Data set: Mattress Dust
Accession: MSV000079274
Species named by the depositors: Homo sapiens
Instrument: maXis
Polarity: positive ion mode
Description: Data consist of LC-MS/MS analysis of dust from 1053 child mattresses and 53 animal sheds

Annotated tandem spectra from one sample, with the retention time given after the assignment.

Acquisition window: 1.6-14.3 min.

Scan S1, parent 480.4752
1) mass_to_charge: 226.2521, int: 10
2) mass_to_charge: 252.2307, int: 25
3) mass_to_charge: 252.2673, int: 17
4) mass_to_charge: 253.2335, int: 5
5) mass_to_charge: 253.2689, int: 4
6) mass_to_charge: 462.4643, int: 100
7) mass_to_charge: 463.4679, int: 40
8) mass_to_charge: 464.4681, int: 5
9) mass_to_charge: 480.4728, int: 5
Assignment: The ion is C31H62NO2+. Estimated probability 0.99. Retention time: 12.8 min.
Ranked candidates for C31H61NO2 [M+H]+: 7% CCCCCC=CCCCCCCCCNC(=O)CC(O)CCCCCCCCCCCCC (in silico) | 3% CCCCCCCCCCCCCC=CC(O)CNC(=O)CCCCCCCCCCCCC (in silico) | 90% other
Annotated peaks: 480.4728: precursor | 462.4643: C31H60NO+ (H2O lost) | 252.2673: C17H34N+ | 252.2307: C16H30NO+ | 226.2521: C15H32N+

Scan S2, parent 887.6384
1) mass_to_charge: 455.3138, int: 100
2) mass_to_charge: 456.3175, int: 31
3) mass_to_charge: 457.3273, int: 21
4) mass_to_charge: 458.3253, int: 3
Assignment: The ion is C54H88NaO8+. Estimated probability 0.91. Retention time: 10.3 min.

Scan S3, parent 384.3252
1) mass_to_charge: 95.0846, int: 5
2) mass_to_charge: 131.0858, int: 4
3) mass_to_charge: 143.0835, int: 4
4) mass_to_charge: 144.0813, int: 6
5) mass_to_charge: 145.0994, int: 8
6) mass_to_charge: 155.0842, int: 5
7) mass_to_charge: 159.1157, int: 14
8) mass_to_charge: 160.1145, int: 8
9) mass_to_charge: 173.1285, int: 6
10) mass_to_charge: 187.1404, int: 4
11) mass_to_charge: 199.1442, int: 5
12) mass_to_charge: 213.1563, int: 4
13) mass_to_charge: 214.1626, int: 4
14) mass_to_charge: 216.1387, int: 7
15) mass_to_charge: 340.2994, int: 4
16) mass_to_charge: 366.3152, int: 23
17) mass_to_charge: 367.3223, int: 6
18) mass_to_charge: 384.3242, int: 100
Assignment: Best ion formula, uncertain: C26H42NO+. Estimated probability 0.86. Retention time: 10.9 min.
Ranked candidates for C26H41NO [M+H]+: 10% CC1CC2C3CCC(=O)C3(C)CCC2C2(C)CCC(C=CC3CCNC3)CC12 | 7% Veracintine, CC1=NC(C(C)C2CCC3C4CC=C5CC(O)CCC5(C)C4CCC23C)CC1 | 3% CC1CC2CC(C=CC3CCNC3)CCC2(C)C2CCC3(C)C(=O)CCC3C12 | 80% other
Annotated peaks: 384.3242: precursor | 366.3152: C26H40N+ (H2O lost) | 340.2994: C24H38N+ (C2H4O lost) | 216.1387: C14H18NO+ | 159.1157: C12H15+ | 155.0842: C12H11+ | 145.0994: C11H13+ | 144.0813: C10H10N+ | 143.0835: C11H11+ | 131.0858: C10H11+ | 95.0846: C7H11+

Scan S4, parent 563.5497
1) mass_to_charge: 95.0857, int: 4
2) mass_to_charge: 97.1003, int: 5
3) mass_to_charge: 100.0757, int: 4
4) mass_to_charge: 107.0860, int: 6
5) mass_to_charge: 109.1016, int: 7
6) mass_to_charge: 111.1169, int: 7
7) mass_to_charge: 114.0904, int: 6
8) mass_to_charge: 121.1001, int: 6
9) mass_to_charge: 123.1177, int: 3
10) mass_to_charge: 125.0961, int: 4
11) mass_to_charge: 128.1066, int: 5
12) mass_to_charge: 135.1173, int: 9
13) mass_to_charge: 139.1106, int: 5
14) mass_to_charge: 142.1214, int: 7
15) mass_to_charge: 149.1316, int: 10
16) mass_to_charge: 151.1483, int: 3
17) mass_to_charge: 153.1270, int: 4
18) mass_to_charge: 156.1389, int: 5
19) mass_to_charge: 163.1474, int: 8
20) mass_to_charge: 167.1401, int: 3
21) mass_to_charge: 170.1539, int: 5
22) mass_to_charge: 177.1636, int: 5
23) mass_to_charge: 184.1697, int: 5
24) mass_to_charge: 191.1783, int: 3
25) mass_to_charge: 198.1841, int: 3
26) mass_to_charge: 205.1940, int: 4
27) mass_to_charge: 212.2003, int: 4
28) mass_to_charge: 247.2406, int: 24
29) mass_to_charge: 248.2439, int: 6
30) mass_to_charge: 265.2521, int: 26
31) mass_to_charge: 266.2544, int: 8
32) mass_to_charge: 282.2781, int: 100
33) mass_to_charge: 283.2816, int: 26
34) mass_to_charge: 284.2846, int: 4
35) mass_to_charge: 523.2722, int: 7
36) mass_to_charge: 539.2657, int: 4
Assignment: The ion is C36H71N2O2+. Estimated probability 1.00. Retention time: 9.8 min.
Annotated peaks: 282.2781: C18H36NO+ | 265.2521: C18H33O+ | 247.2406: C18H31+ | 184.1697: C11H22NO+ | 177.1636: C13H21+ | 170.1539: C10H20NO+ | 163.1474: C12H19+ | 156.1389: C9H18NO+ | 149.1316: C11H17+ | 142.1214: C8H16NO+ | 139.1106: C9H15O+ | 135.1173: C10H15+ | 128.1066: C7H14NO+ | 121.1001: C9H13+ | 114.0904: C6H12NO+ | 111.1169: C8H15+ | 109.1016: C8H13+ | 107.0860: C8H11+ | 100.0757: C5H10NO+ | 97.1003: C7H13+

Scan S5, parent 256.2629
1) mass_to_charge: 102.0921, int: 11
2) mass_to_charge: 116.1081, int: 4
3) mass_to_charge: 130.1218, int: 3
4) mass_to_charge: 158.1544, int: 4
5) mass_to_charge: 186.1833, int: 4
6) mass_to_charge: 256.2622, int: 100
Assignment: Likely formula C16H33NO ([M+H]+, ion C16H34NO+). Estimated probability 0.96. Retention time: 9.7 min.
Ranked candidates for C16H33NO [M+H]+: 30% N-undecylpentanamide, CCCCCCCCCCCNC(=O)CCCC | 18% amylamine-C11:0, CCCCCCCCCCC(=O)NCCCCC | 9% N-(3-methylbutyl)undecanamide, CCCCCCCCCCC(=O)NCCC(C)C | 8% N-(9-methyldecyl)pentanamide, CCCCC(=O)NCCCCCCCCC(C)C | 35% other
Annotated peaks: 256.2622: precursor | 186.1833: C11H24NO+ (C5H10 lost) | 158.1544: C9H20NO+ (C7H14 lost) | 130.1218: C7H16NO+ | 116.1081: C6H14NO+ | 102.0921: C5H12NO+
